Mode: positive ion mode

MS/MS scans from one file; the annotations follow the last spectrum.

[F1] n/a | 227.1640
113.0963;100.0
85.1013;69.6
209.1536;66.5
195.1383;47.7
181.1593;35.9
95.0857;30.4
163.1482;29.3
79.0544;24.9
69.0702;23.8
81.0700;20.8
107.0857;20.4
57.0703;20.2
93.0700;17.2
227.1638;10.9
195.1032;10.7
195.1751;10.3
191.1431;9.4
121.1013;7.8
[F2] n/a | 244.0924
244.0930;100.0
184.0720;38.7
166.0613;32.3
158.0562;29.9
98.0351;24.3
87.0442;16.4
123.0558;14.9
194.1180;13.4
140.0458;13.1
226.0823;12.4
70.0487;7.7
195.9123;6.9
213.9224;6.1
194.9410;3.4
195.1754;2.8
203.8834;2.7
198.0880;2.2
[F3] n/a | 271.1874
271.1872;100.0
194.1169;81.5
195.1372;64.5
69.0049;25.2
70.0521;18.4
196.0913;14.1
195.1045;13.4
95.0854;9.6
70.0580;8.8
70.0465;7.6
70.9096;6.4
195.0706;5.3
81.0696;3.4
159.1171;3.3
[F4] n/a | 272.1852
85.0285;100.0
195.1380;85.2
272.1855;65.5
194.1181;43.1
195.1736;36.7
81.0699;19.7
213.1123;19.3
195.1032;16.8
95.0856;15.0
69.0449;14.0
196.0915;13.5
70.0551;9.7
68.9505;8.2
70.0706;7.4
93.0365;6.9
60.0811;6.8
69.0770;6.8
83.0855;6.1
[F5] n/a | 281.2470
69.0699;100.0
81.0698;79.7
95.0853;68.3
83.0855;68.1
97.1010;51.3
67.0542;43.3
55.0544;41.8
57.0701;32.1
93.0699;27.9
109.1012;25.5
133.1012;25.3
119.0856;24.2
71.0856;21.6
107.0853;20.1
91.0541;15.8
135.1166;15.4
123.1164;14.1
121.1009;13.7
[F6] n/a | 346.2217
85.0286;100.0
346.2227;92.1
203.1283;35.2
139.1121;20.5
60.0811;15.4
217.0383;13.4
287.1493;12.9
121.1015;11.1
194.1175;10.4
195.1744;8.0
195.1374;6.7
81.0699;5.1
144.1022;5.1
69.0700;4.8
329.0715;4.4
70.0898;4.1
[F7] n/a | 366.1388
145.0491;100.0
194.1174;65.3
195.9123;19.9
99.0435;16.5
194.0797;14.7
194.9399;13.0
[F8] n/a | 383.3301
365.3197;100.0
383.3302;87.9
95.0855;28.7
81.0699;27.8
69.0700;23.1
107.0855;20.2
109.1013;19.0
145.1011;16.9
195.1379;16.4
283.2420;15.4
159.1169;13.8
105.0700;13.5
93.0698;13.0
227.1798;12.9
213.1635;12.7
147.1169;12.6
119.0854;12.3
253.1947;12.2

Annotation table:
F1 (227.1640): Ion formula C13H23O3+; adduct and structure open. (p = 1.00).
Peak formulas, by exact mass: 57.0703 C4H9+ | 69.0702 C5H9+ | 79.0544 C6H7+ | 81.0700 C6H9+ | 85.1013 C6H13+ | 93.0700 C7H9+ | 95.0857 C7H11+ | 107.0857 C8H11+ | 113.0963 C7H13O+ | 121.1013 C9H13+ | 163.1482 C12H19+ loss of CH2O2 + H2O | 181.1593 C12H21O+ loss of CH2O2 | 191.1431 C13H19O+ loss of 2 H2O | 195.1383 C12H19O2+ loss of CH4O | 209.1536 C13H21O2+ loss of H2O | 227.1638 C13H23O3+ precursor
F2 (244.0924): Ion C9H14N3O5+; neutral C9H13N3O5, RDBE 5; structure open.
Peak formulas, by exact mass: 87.0442 C4H7O2+ | 98.0351 C3H4N3O+ | 123.0558 C6H7N2O+ | 140.0458 C5H6N3O2+ | 158.0562 C5H8N3O3+ loss of C4H6O2 | 166.0613 C7H8N3O2+ loss of C2H6O3 | 184.0720 C7H10N3O3+ loss of C2H4O2 | 198.0880 C8H12N3O3+ loss of CH2O2 | 226.0823 C9H12N3O4+ loss of H2O | 244.0930 C9H14N3O5+ precursor
F3 (271.1874): Unknown.
F4 (272.1852): Level 3: CAR 7:1 | C14H25NO4 | [M+H]+.
Peak formulas, by exact mass: 60.0811 C3H10N+ | 81.0699 C6H9+ | 83.0855 C6H11+ | 85.0285 C4H5O2+ | 95.0856 C7H11+ | 194.1181 C11H16NO2+ loss of C3H10O2 | 195.1380 C12H19O2+ loss of C2H7NO2 | 195.1736 C13H23O+ loss of CH3NO3 | 213.1123 C11H17O4+ loss of C3H9N | 272.1855 C14H26NO4+ precursor
F5 (281.2470): Ion formula C18H33O2+; adduct and structure open. Likely class: Fatty Acyls.
Peak formulas, by exact mass: 55.0544 C4H7+ | 57.0701 C4H9+ | 67.0542 C5H7+ | 69.0699 C5H9+ | 71.0856 C5H11+ | 81.0698 C6H9+ | 83.0855 C6H11+ | 91.0541 C7H7+ | 93.0699 C7H9+ | 95.0853 C7H11+ | 97.1010 C7H13+ | 107.0853 C8H11+ | 109.1012 C8H13+ | 119.0856 C9H11+ | 121.1009 C9H13+ | 123.1164 C9H15+ | 133.1012 C10H13+ | 135.1166 C10H15+
F6 (346.2217): [M+H]+ of CAR 10:1;O2, C17H31NO6 (rule-based lipid annotation).
Peak formulas, by exact mass: 60.0811 C3H10N+ | 69.0700 C5H9+ | 81.0699 C6H9+ | 85.0286 C4H5O2+ | 121.1015 C9H13+ | 139.1121 C9H15O+ | 144.1022 C7H14NO2+ | 195.1374 C12H19O2+ | 195.1744 C13H23O+ | 203.1283 C10H19O4+ | 287.1493 C14H23O6+ loss of C3H9N | 346.2227 C17H32NO6+ precursor
F7 (366.1388): No annotation.
F8 (383.3301): Ion formula C27H43O+; adduct and structure open. Likely class: Steroids and steroid derivatives. (p = 1.00).
Peak formulas, by exact mass: 69.0700 C5H9+ | 81.0699 C6H9+ | 93.0698 C7H9+ | 95.0855 C7H11+ | 105.0700 C8H9+ | 107.0855 C8H11+ | 109.1013 C8H13+ | 119.0854 C9H11+ | 145.1011 C11H13+ | 147.1169 C11H15+ | 159.1169 C12H15+ | 213.1635 C16H21+ | 227.1798 C17H23+ | 253.1947 C19H25+ | 283.2420 C21H31+ | 365.3197 C27H41+ loss of H2O | 383.3302 C27H43O+ precursor
